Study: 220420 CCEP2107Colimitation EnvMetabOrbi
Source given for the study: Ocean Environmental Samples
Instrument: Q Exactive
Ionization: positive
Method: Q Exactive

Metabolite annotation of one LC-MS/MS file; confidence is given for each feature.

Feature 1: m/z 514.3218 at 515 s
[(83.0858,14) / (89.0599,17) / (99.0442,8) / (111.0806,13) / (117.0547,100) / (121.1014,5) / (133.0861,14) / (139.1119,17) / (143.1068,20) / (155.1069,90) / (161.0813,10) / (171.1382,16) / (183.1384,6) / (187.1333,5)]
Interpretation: Likely formula C23H44O11 ([M+NH4]+, ion C23H48NO11+).
Peaks: m/z 83.0858 C6H11+ | m/z 89.0599 C4H9O2+ | m/z 99.0442 C5H7O2+ | m/z 111.0806 C7H11O+ | m/z 117.0547 C5H9O3+ | m/z 121.1014 C9H13+ | m/z 133.0861 C6H13O3+ | m/z 139.1119 C9H15O+ | m/z 143.1068 C8H15O2+ | m/z 155.1069 C9H15O2+ | m/z 161.0813 C7H13O4+ | m/z 171.1382 C10H19O2+ | m/z 183.1384 C11H19O2+ | m/z 187.1333 C10H19O3+

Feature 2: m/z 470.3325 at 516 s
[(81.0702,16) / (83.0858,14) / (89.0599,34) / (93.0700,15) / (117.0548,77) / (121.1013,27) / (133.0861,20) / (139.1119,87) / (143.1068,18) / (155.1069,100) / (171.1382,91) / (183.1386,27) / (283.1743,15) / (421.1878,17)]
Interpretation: Likely formula C22H44O9 ([M+NH4]+, ion C22H48NO9+).
Peaks: m/z 81.0702 C6H9+ | m/z 83.0858 C6H11+ | m/z 89.0599 C4H9O2+ | m/z 93.0700 C7H9+ | m/z 117.0548 C5H9O3+ | m/z 121.1013 C9H13+ | m/z 133.0861 C6H13O3+ | m/z 139.1119 C9H15O+ | m/z 143.1068 C8H15O2+ | m/z 155.1069 C9H15O2+ | m/z 171.1382 C10H19O2+ | m/z 183.1386 C11H19O2+

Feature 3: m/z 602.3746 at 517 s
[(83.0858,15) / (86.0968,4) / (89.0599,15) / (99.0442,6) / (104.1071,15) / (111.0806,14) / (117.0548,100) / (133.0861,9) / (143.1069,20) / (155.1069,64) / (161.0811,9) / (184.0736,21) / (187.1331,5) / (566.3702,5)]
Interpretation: Likely formula C27H52O13 ([M+NH4]+, ion C27H56NO13+). Class: Carboxylic acids and derivatives.
Peaks: m/z 83.0858 C6H11+ | m/z 89.0599 C4H9O2+ | m/z 99.0442 C5H7O2+ | m/z 111.0806 C7H11O+ | m/z 117.0548 C5H9O3+ | m/z 133.0861 C6H13O3+ | m/z 143.1069 C8H15O2+ | m/z 155.1069 C9H15O2+ | m/z 161.0811 C7H13O4+ | m/z 184.0736 C9H12O4+• | m/z 187.1331 C10H19O3+
